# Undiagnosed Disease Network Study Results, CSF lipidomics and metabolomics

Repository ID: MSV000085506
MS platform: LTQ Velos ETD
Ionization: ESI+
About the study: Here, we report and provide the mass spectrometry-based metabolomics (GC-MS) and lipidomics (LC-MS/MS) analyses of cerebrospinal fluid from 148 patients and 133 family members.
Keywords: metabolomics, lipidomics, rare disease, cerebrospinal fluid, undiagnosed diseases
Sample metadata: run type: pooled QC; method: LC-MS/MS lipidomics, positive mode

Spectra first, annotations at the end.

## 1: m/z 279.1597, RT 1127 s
149.024 (100, C8H5O3+), 279.158 (18, C16H23O4+ (precursor))
## 2: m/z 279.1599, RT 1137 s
149.024 (100, C8H5O3+), 279.157 (11, C16H23O4+ (precursor))
## 3: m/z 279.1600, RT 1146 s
149.024 (100, C8H5O3+), 279.158 (14, C16H23O4+ (precursor))
## 4: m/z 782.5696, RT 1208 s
146.982 (100, C2H5NaO4P+), 467.255 (5, C23H41NaO6P+), 577.521 (54, C37H69O4+), 599.504 (71), 723.497 (19, C39H73NaO8P+), 782.571 (7, C42H82NNaO8P+ (precursor))
## 5: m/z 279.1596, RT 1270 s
149.024 (100, C8H5O3+), 279.157 (10, C16H23O4+ (precursor))
## 6: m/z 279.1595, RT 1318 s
149.024 (100, C8H5O3+), 279.156 (5)
## 7: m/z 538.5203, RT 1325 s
254.249 (5, C16H32NO+), 282.280 (100, C18H36NO+), 283.283 (13), 300.291 (38, C18H38NO2+), 301.294 (5), 310.312 (10, C20H40NO+)
## 8: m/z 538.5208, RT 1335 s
95.086 (17, C7H11+), 97.102 (6, C7H13+), 109.101 (17, C8H13+), 123.117 (6, C9H15+), 254.249 (6, C16H32NO+), 281.297 (14), 282.280 (100, C18H36NO+), 283.283 (50), 299.306 (21), 300.290 (14, C18H38NO2+), 300.312 (23), 310.309 (7), 369.202 (6), 399.797 (5)
## 9: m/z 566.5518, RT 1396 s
282.280 (100, C18H36NO+), 300.291 (37, C18H38NO2+), 310.311 (70, C20H40NO+), 328.322 (23, C20H42NO2+)
## 10: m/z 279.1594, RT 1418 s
149.024 (100, C8H5O3+), 279.156 (8)
## 11: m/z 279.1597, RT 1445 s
149.024 (100, C8H5O3+), 279.157 (12, C16H23O4+ (precursor))
## 12: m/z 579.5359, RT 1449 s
95.086 (27, C7H11+), 97.101 (13, C7H13+), 109.101 (22, C8H13+), 111.117 (6, C8H15+), 123.117 (14, C9H15+), 125.133 (2, C9H17+), 137.133 (6, C10H17+), 151.149 (3, C11H19+), 165.164 (2, C12H21+), 221.227 (2, C16H29+), 239.238 (12, C16H31O+), 249.259 (2, C18H33+), 267.269 (8, C18H35O+), 579.537 (100, C37H71O4+ (precursor))

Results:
1 (279.1597): C16H23O4+; most likely C16H22O4 as [M+H]+. No structure assigned.
Chance of each structure for C16H22O4 [M+H]+: Dibutyl phthalate, CCCCOC(=O)c1ccccc1C(=O)OCCCC: 30% | MEHP, CCCCC(CC)COC(=O)c1ccccc1C(=O)O: 12% | Octyl hydrogen phthalate, CCCCCCCCOC(=O)c1ccccc1C(=O)O: 7% | Diisobutyl phthalate, CC(C)COC(=O)c1ccccc1C(=O)OCC(C)C: 7% | not listed: 44%
2 (279.1599): C16H23O4+; most likely C16H22O4 as [M+H]+. No structure assigned. Class: Benzene and substituted derivatives. Estimated probability 0.96.
Chance of each structure for C16H22O4 [M+H]+: Diisobutyl phthalate, CC(C)COC(=O)c1ccccc1C(=O)OCC(C)C: 26% | Dibutyl phthalate, CCCCOC(=O)c1ccccc1C(=O)OCCCC: 6% | Octyl hydrogen phthalate, CCCCCCCCOC(=O)c1ccccc1C(=O)O: 5% | not listed: 63%
3 (279.1600): C16H23O4+; most likely C16H22O4 as [M+H]+. No structure assigned. Class: Benzene and substituted derivatives.
Chance of each structure for C16H22O4 [M+H]+: Dibutyl phthalate, CCCCOC(=O)c1ccccc1C(=O)OCCCC: 35% | Diisobutyl phthalate, CC(C)COC(=O)c1ccccc1C(=O)OCC(C)C: 7% | Octyl hydrogen phthalate, CCCCCCCCOC(=O)c1ccccc1C(=O)O: 6% | not listed: 52%
4 (782.5696): [M+Na]+ of PC 34:1, C42H82NO8P. Estimated probability 0.97.
5 (279.1596): C16H23O4+; most likely C16H22O4 as [M+H]+. No structure assigned. Class: Benzene and substituted derivatives.
Chance of each structure for C16H22O4 [M+H]+: Diisobutyl phthalate, CC(C)COC(=O)c1ccccc1C(=O)OCC(C)C: 30% | Dibutyl phthalate, CCCCOC(=O)c1ccccc1C(=O)OCCCC: 8% | Octyl hydrogen phthalate, CCCCCCCCOC(=O)c1ccccc1C(=O)O: 7% | not listed: 55%
6 (279.1595): C16H23O4+; most likely C16H22O4 as [M+H]+. No structure assigned. Class: Benzene and substituted derivatives.
Chance of each structure for C16H22O4 [M+H]+: Dibutyl phthalate, CCCCOC(=O)c1ccccc1C(=O)OCCCC: 35% | Diisobutyl phthalate, CC(C)COC(=O)c1ccccc1C(=O)OCC(C)C: 7% | Octyl hydrogen phthalate, CCCCCCCCOC(=O)c1ccccc1C(=O)O: 6% | not listed: 52%
7 (538.5203): C34H68NO3+; most likely C34H67NO3 as [M+H]+. No structure assigned. Class: Fatty Acyls. Estimated probability 0.98.
Chance of each structure for C34H67NO3 [M+H]+: 2-(hexadecanoylamino)ethyl hexadecanoate, CCCCCCCCCCCCCCCC(=O)NCCOC(=O)CCCCCCCCCCCCCCC: 25% | N-hexadecanoyl-N-(2-hydroxyethyl)hexadecanamide, CCCCCCCCCCCCCCCC(=O)N(CCO)C(=O)CCCCCCCCCCCCCCC: 6% | not listed: 69%
8 (538.5208): C34H68NO3+; most likely C34H67NO3 as [M+H]+. No structure assigned.
9 (566.5518): C36H72NO3+; most likely C36H71NO3 as [M+H]+. No structure assigned.
Chance of each structure for C36H71NO3 [M+H]+: N-hexadecanoyl-N-(2-hydroxyethyl)octadecanamide, CCCCCCCCCCCCCCCCCC(=O)N(CCO)C(=O)CCCCCCCCCCCCCCC: 6% | CCCCCCCCCCCCCCCCCC(=O)NCCOC(=O)CCCCCCCCCCCCCCC (in silico): 3% | CCCCCCCCCCCCCCCCCC(=O)OCCNC(=O)CCCCCCCCCCCCCCC (in silico): 3% | not listed: 88%
10 (279.1594): C16H23O4+; most likely C16H22O4 as [M+H]+. No structure assigned.
Chance of each structure for C16H22O4 [M+H]+: Diisobutyl phthalate, CC(C)COC(=O)c1ccccc1C(=O)OCC(C)C: 30% | Dibutyl phthalate, CCCCOC(=O)c1ccccc1C(=O)OCCCC: 6% | Octyl hydrogen phthalate, CCCCCCCCOC(=O)c1ccccc1C(=O)O: 6% | not listed: 58%
11 (279.1597): C16H23O4+; most likely C16H22O4 as [M+H]+. No structure assigned. Class: Benzene and substituted derivatives.
Chance of each structure for C16H22O4 [M+H]+: Diisobutyl phthalate, CC(C)COC(=O)c1ccccc1C(=O)OCC(C)C: 30% | Dibutyl phthalate, CCCCOC(=O)c1ccccc1C(=O)OCCCC: 8% | Octyl hydrogen phthalate, CCCCCCCCOC(=O)c1ccccc1C(=O)O: 7% | not listed: 55%
12 (579.5359): Ion formula C37H71O4+; adduct and structure open. Class: Glycerolipids.
